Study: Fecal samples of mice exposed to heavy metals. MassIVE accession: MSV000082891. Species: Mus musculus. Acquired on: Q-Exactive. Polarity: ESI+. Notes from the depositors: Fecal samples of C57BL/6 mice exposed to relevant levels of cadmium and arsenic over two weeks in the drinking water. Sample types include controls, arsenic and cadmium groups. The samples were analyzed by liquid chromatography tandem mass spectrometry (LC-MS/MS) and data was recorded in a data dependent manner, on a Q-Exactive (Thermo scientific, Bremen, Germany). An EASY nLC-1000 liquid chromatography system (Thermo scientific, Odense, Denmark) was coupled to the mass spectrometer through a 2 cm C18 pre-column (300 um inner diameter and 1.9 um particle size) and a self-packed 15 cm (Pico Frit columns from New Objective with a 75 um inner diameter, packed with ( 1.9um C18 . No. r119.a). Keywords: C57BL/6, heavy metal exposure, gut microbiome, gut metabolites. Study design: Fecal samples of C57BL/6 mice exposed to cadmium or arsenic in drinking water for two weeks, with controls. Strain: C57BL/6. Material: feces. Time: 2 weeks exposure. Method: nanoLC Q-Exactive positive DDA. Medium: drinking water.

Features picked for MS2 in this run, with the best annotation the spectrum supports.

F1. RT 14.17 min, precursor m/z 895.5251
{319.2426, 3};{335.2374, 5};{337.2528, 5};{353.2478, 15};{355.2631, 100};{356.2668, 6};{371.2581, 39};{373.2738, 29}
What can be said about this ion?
Unknown.

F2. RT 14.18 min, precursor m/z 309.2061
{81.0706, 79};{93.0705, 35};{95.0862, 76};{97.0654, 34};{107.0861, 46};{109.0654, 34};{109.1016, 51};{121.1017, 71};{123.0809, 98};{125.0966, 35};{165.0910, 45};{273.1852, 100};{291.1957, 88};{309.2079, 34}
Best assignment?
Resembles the [M+H-2H2O]+ spectrum of FA 18:2;O3 (m/z 293.2111); the precursor differs by +O. That gives C18H29O4+. The scaffold is a hypothesis.
Annotated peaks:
81.0706 C6H9+
93.0705 C7H9+
95.0862 C7H11+
97.0654 C6H9O+
107.0861 C8H11+
109.0654 C7H9O+
109.1016 C8H13+
121.1017 C9H13+
123.0809 C8H11O+
125.0966 C8H13O+
165.0910 C10H13O2+
273.1852 C18H25O2+
291.1957 C18H27O3+
309.2079 C18H29O4+ (precursor)

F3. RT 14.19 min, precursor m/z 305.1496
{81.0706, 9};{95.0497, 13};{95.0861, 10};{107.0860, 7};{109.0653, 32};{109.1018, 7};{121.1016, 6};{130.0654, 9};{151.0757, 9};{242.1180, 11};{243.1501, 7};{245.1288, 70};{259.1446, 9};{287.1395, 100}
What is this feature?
Likely formula C16H20N2O4 ([M+H]+, ion C16H21N2O4+).
Structure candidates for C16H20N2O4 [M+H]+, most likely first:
CCC1C(=O)NC(C=C2NC(=O)C(CCC(=O)O)=C2C)=C1C 20%
CCC1=C(C=C2NC(=O)C(CCC(=O)O)=C2C)NC(=O)C1C 18%
CC12OC(=O)C1(C(O)C1C=CCCC1)NC(=O)C2CCC#N 5%
none of these 57%
Annotated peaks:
81.0706 C6H9+
95.0497 C6H7O+
95.0861 C7H11+
107.0860 C8H11+
109.0653 C7H9O+
109.1018 C8H13+
121.1016 C9H13+
130.0654 C9H8N+
151.0757 C9H11O2+
242.1180 C15H16NO2+
243.1501 C15H19N2O+
245.1288 C14H17N2O2+
259.1446 C15H19N2O2+
287.1395 C16H19N2O3+

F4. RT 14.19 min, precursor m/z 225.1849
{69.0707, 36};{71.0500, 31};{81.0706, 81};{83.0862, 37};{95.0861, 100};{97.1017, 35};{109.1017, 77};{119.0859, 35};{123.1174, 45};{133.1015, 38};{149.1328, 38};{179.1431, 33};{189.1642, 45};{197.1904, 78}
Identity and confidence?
Ion formula C14H25O2+; adduct and structure open.
Annotated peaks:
69.0707 C5H9+
71.0500 C4H7O+
81.0706 C6H9+
83.0862 C6H11+
95.0861 C7H11+
97.1017 C7H13+
109.1017 C8H13+
119.0859 C9H11+
123.1174 C9H15+
149.1328 C11H17+
179.1431 C12H19O+
189.1642 C14H21+
197.1904 C13H25O+

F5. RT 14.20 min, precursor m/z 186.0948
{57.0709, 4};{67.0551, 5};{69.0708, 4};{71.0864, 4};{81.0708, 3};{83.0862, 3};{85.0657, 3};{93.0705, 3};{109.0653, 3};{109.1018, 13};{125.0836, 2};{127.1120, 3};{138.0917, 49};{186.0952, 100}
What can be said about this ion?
Ion formula C9H16NOS+; adduct and structure open.
Annotated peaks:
57.0709 C4H9+
67.0551 C5H7+
69.0708 C5H9+
71.0864 C5H11+
81.0708 C6H9+
83.0862 C6H11+
85.0657 C5H9O+
93.0705 C7H9+
109.0653 C7H9O+
109.1018 C8H13+
127.1120 C8H15O+
138.0917 C8H12NO+
186.0952 C9H16NOS+ (precursor)

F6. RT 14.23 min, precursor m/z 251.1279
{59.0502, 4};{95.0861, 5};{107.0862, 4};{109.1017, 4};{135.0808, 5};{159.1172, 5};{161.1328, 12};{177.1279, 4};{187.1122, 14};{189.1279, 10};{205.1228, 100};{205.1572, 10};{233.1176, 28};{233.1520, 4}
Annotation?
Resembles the [M+H]+ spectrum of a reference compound (CC(C(=O)O)=C1CCC2(C)CCC(O)C(C)C2C1=O, m/z 267.1591); the precursor differs by -CH4. Ion C14H19O4+, neutral C14H18O4. Treat the relationship as a lead only.
Annotated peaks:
95.0861 C7H11+
107.0862 C8H11+
109.1017 C8H13+
159.1172 C12H15+
161.1328 C12H17+
177.1279 C12H17O+
187.1122 C13H15O+
189.1279 C13H17O+
205.1228 C13H17O2+
233.1176 C14H17O3+

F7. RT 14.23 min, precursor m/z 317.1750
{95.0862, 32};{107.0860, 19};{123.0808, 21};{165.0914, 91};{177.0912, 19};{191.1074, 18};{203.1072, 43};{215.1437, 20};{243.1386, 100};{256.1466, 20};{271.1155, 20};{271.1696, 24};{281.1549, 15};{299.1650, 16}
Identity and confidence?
C19H25O4+ fits the precursor and fragments; [M+H]+ of C19H24O4. Structure not assigned.
Annotated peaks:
95.0862 C7H11+
107.0860 C8H11+
123.0808 C8H11O+
165.0914 C10H13O2+
177.0912 C11H13O2+
191.1074 C12H15O2+
203.1072 C13H15O2+
215.1437 C15H19O+
243.1386 C16H19O2+
256.1466 C17H20O2+•
271.1696 C18H23O2+
281.1549 C19H21O2+
299.1650 C19H23O3+

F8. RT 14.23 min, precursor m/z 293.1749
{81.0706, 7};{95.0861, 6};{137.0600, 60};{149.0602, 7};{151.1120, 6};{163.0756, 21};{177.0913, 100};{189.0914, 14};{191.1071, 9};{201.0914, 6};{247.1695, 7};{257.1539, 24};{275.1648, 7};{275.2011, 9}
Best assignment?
Likely formula C17H24O4 ([M+H]+, ion C17H25O4+).
Structure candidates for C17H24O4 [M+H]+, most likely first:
Cc1cc(O)cc2c1OC(C)(CCCC(C)C(=O)O)CC2 22%
Cc1cc(O)cc2c1OC(C)(CCC=C(CO)CO)CC2 9%
none of these 69%
Annotated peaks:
81.0706 C6H9+
95.0861 C7H11+
137.0600 C8H9O2+
149.0602 C9H9O2+
151.1120 C10H15O+
163.0756 C10H11O2+
177.0913 C11H13O2+
189.0914 C12H13O2+
191.1071 C12H15O2+
247.1695 C16H23O2+
257.1539 C17H21O2+
275.1648 C17H23O3+

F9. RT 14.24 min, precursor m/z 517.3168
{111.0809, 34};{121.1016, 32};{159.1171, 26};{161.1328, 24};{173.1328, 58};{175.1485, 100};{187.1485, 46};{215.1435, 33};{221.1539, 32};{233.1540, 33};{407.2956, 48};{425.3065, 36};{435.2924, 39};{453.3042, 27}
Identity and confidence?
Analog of ilexgeninA (CC1CCC2(C(=O)O)CCC3(C)C(=CCC4C5(C)CCC(O)C(C)(C(=O)O)C5CCC43C)C2C1(C)O); mass difference +13.9793, +O -H2. Ion C30H45O7+, neutral C30H44O7. The scaffold is a hypothesis.
Annotated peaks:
121.1016 C9H13+
159.1171 C12H15+
161.1328 C12H17+
173.1328 C13H17+
175.1485 C13H19+
187.1485 C14H19+
215.1435 C15H19O+
221.1539 C14H21O2+
233.1540 C15H21O2+
407.2956 C28H39O2+
435.2924 C29H39O3+
453.3042 C29H41O4+

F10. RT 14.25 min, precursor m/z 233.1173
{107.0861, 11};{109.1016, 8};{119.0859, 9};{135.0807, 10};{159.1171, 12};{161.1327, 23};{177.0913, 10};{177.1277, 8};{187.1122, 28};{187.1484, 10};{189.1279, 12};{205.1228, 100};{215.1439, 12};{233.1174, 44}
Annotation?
Ion formula C14H17O3+; adduct and structure open.
Annotated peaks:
107.0861 C8H11+
109.1016 C8H13+
119.0859 C9H11+
135.0807 C9H11O+
159.1171 C12H15+
161.1327 C12H17+
177.0913 C11H13O2+
177.1277 C12H17O+
187.1122 C13H15O+
189.1279 C13H17O+
205.1228 C13H17O2+
233.1174 C14H17O3+ (precursor)

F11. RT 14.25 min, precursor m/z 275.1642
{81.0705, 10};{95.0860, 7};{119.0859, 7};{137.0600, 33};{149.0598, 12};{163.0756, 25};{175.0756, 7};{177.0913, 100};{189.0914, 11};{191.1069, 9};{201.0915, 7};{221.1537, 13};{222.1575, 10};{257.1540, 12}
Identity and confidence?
Ion formula C17H23O3+; adduct and structure open.
Annotated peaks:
81.0705 C6H9+
95.0860 C7H11+
119.0859 C9H11+
137.0600 C8H9O2+
149.0598 C9H9O2+
163.0756 C10H11O2+
175.0756 C11H11O2+
177.0913 C11H13O2+
189.0914 C12H13O2+
191.1069 C12H15O2+
201.0915 C13H13O2+
221.1537 C14H21O2+
257.1540 C17H21O2+

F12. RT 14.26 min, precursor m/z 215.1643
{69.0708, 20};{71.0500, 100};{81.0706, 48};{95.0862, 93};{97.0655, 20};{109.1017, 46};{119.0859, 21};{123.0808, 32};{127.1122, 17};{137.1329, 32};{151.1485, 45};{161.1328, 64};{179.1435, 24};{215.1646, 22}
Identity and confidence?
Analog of 10-Hydroxydecanoic acid (O=C(O)CCCCCCCCCO); mass difference +26.0157, +C2H2. Formula C12H22O3, [M+H]+. The formula is firmer than the structure.
Annotated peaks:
69.0708 C5H9+
71.0500 C4H7O+
81.0706 C6H9+
95.0862 C7H11+
97.0655 C6H9O+
109.1017 C8H13+
119.0859 C9H11+
137.1329 C10H17+
161.1328 C12H17+
179.1435 C12H19O+
215.1646 C12H23O3+ (precursor)
